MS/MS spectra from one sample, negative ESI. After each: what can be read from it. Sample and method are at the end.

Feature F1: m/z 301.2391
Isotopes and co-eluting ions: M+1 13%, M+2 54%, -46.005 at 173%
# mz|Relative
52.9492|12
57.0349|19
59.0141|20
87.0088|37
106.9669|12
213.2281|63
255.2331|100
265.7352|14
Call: The ion is C17H33O4-. tR 7.8 min. CE 28.
Peak assignments: m/z 255.2331 C16H31O2- loss of CH2O2; m/z 87.0088 C3H3O3-; m/z 59.0141 C2H3O2-; m/z 57.0349 C3H5O-

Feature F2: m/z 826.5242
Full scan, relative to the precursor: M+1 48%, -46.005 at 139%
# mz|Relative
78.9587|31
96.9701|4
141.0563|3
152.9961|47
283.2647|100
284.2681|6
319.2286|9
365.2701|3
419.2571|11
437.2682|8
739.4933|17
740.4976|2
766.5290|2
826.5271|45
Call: The ion is C44H77NO11P-. tR 7.8 min. CE 28.
Peak assignments: m/z 826.5271 C44H77NO11P- (precursor); m/z 739.4933 C41H72O9P- loss of C3H5NO2; m/z 437.2682 C21H42O7P-; m/z 419.2571 C21H40O6P-; m/z 319.2286 C20H31O3-; m/z 283.2647 C18H35O2-; m/z 152.9961 C3H6O5P-; m/z 96.9701 H2O4P-; m/z 78.9587 O3P-

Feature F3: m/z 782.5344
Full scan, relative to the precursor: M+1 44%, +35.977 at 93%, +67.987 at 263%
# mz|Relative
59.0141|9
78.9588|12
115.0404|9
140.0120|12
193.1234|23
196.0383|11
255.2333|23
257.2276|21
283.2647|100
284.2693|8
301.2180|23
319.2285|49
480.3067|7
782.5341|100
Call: Level 3: C43H78NO9P | [M-H]- | PE 38:4;O or isomer. Only the total of carbons and double bonds is known. tR 7.8 min. CE 28.
Peak assignments: m/z 782.5341 C43H77NO9P- (precursor); m/z 319.2285 C20H31O3-; m/z 301.2180 C20H29O2-; m/z 283.2647 C18H35O2-; m/z 257.2276 C19H29-; m/z 196.0383 C5H11NO5P-; m/z 140.0120 C2H7NO4P-; m/z 78.9588 O3P-

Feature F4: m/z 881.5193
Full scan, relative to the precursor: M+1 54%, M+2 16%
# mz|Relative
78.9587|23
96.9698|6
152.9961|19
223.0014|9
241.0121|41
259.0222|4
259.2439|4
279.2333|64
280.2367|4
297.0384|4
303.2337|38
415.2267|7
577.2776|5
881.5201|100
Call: [M-H]- of PI 18:2_20:4, C47H79O13P (rule-based lipid annotation). Double-bond positions are not determined. tR 7.9 min. CE 28.
Peak assignments: m/z 881.5201 C47H78O13P- (precursor); m/z 577.2776 C27H46O11P-; m/z 415.2267 C21H36O6P-; m/z 303.2337 C20H31O2-; m/z 297.0384 C9H14O9P-; m/z 279.2333 C18H31O2-; m/z 259.2439 C19H31-; m/z 259.0222 C6H12O9P-; m/z 241.0121 C6H10O8P-; m/z 223.0014 C6H8O7P-; m/z 152.9961 C3H6O5P-; m/z 96.9698 H2O4P-; m/z 78.9587 O3P-

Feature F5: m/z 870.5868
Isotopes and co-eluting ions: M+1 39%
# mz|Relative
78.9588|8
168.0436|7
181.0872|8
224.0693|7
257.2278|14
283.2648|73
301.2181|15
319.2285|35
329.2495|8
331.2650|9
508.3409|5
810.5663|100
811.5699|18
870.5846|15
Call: Likely formula C46H84NO9P ([M+HCOO]-, ion C47H85NO11P-). tR 7.9 min. CE 28.
Peak assignments: m/z 870.5846 C47H85NO11P- (precursor); m/z 810.5663 C45H81NO9P- loss of C2H4O2; m/z 508.3409 C25H51NO7P-; m/z 331.2650 C22H35O2-; m/z 329.2495 C22H33O2-; m/z 319.2285 C20H31O3-; m/z 301.2181 C20H29O2-; m/z 283.2648 C18H35O2-; m/z 257.2278 C19H29-; m/z 224.0693 C7H15NO5P-; m/z 181.0872 C10H13O3-; m/z 168.0436 C4H11NO4P-; m/z 78.9588 O3P-

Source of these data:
Organism or sample type: Mus musculus
Mass spectrometer: Thermo Q Exactive HF hybrid Orbitrap
Preparation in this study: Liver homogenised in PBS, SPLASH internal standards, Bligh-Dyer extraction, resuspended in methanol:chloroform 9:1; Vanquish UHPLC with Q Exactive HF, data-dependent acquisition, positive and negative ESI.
Medium: standard chow diet
Material: liver
Title: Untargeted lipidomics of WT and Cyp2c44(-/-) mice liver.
